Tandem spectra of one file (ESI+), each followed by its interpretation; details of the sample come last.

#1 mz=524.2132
(85.029,10) "C4H5O2+"
(145.050,8) "C6H9O4+"
(180.086,7) "C6H14NO5+"
(211.075,44) "C14H11O2+"
(223.075,38) "C15H11O2+"
(225.091,5) "C15H13O2+"
(249.091,15) "C17H13O2+"
(251.107,6) "C17H15O2+"
(253.086,100) "C16H13O3+"
(255.102,5) "C16H15O3+"
(263.107,18) "C18H15O2+"
(267.102,21) "C17H15O3+"
(281.118,9) "C18H17O3+"
(285.112,23) "C17H17O4+"
(291.102,19)
(309.112,30)
(327.123,95) "C19H19O5+"
(345.135,5) "C19H21O6+"
Result: Ion C25H34NO11+, likely [M+NH4]+ of C25H30O11; structure open. RT = 224 s

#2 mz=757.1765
(137.023,11) "C7H5O3+"
(139.039,31) "C7H7O3+"
(163.039,46) "C9H7O3+"
(179.034,100) "C9H7O4+"
(245.045,14) "C13H9O5+"
(247.060,26) "C13H11O5+"
(289.071,93) "C15H13O6+"
(301.071,22) "C16H13O6+"
(327.050,14) "C17H11O7+"
(339.050,13) "C18H11O7+"
(341.065,12) "C18H13O7+"
(407.076,29) "C22H15O8+"
(409.092,39) "C22H17O8+"
(433.094,14) "C24H17O8+"
(437.087,23) "C23H17O9+"
(449.087,28) "C24H17O9+"
(451.103,25) "C24H19O9+"
(571.124,15) "C31H23O11+"
Result: Ion C39H33O16+, likely [M+H]+ of C39H32O16; structure open. RT = 223 s

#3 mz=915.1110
(81.034,26) "C5H5O+"
(109.029,24) "C6H5O2+"
(127.039,10)
(139.039,5) "C7H7O3+"
(167.034,16) "C8H7O4+"
(185.044,15) "C8H9O5+"
(213.039,11) "C9H9O6+"
(221.008,52)
(239.019,17) "C10H7O7+"
(275.019,5) "C13H7O7+"
(277.035,91) "C13H9O7+"
(287.054,4) "C15H11O6+"
(303.014,100)
(321.023,6) "C14H9O9+"
(451.050,19) "C19H15O13+"
(469.063,5)
(595.091,6) "C25H23O17+"
(915.115,7) "C39H31O26+ precursor"
Result: Composition C39H31O26+; not identified further. Class: Tannins. RT = 216 s

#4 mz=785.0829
(69.034,7) "C4H5O+"
(81.034,19) "C5H5O+"
(109.029,18) "C6H5O2+"
(127.039,9)
(203.034,5) "C11H7O4+"
(221.008,15)
(221.043,3)
(231.029,5) "C12H7O5+"
(247.024,6) "C12H7O6+"
(249.039,10) "C12H9O6+"
(259.024,5) "C13H7O6+"
(275.019,14) "C13H7O7+"
(277.034,100) "C13H9O7+"
(293.029,9) "C13H9O8+"
(303.014,84)
(321.024,23) "C14H9O9+"
(339.035,21) "C14H11O10+"
(785.082,4) "C34H25O22+ precursor"
Result: Composition C34H25O22+; not identified further. RT = 236 s

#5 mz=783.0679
(109.029,6) "C6H5O2+"
(127.039,6)
(163.039,3)
(235.023,4) "C11H7O6+"
(263.019,3)
(275.019,5) "C13H7O7+"
(277.034,100) "C13H9O7+"
(291.014,3)
(300.998,3)
(303.014,95)
(319.008,10)
(321.025,4)
(337.019,51) "C14H9O10+"
(407.024,3)
(445.040,3)
(463.051,15) "C20H15O13+"
(481.061,3)
(783.067,61) "C34H23O22+ precursor"
Result: Ion C34H23O22+, likely [M+H]+ of C34H22O22; structure open. RT = 224 s

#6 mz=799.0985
(69.034,5) "C4H5O+"
(81.034,12) "C5H5O+"
(109.029,17) "C6H5O2+"
(127.039,5)
(221.008,7)
(235.024,17) "C11H7O6+"
(247.024,4) "C12H7O6+"
(253.034,9) "C11H9O7+"
(259.024,4) "C13H7O6+"
(275.019,15) "C13H7O7+"
(276.026,4)
(277.034,100) "C13H9O7+"
(289.035,5) "C14H9O7+"
(303.014,68)
(307.045,11) "C14H11O8+"
(321.024,5) "C14H9O9+"
(335.040,10) "C15H11O9+"
(353.050,6) "C15H13O10+"
Result: Ion C35H27O22+, likely [M+H]+ of C35H26O22; structure open. RT = 245 s

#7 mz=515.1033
(81.034,20) "C5H5O+"
(97.029,12) "C5H5O2+"
(109.029,19) "C6H5O2+"
(127.039,19)
(163.039,11) "C9H7O3+"
(221.008,16)
(247.024,70) "C12H7O6+"
(249.040,13) "C12H9O6+"
(253.035,26) "C11H9O7+"
(263.055,11) "C13H11O6+"
(275.019,100) "C13H7O7+"
(279.050,14) "C13H11O7+"
(289.034,16) "C14H9O7+"
(293.029,36) "C13H9O8+"
(307.045,81) "C14H11O8+"
(335.039,39) "C15H11O9+"
(353.051,88) "C15H13O10+"
(515.105,12) "C21H23O15+ precursor"
Result: Composition C21H23O15+; not identified further. RT = 223 s

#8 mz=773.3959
(95.086,8) "C7H11+"
(107.086,17) "C8H11+"
(123.080,9) "C8H11O+"
(135.117,10) "C10H15+"
(137.096,45) "C9H13O+"
(139.039,9) "C7H7O3+"
(147.117,5) "C11H15+"
(149.096,10) "C10H13O+"
(161.132,16) "C12H17+"
(163.112,5) "C11H15O+"
(179.035,8) "C9H7O4+"
(189.128,19) "C13H17O+"
(207.138,100) "C13H19O2+"
(225.148,16) "C13H21O3+"
(303.051,5) "C15H11O7+"
(437.086,5)
(449.087,7)
(587.116,7)
Result: Composition C38H61O16+; not identified further. RT = 236 s

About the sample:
Species: Carpinus betulus
MS platform: Orbitrap Fusion
Study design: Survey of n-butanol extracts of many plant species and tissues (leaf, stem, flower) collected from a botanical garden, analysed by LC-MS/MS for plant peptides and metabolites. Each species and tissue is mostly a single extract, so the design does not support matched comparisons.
Material: leaf
Setting: botanical garden, adult live plants
Dataset: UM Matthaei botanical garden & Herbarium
Keywords: Plant peptides
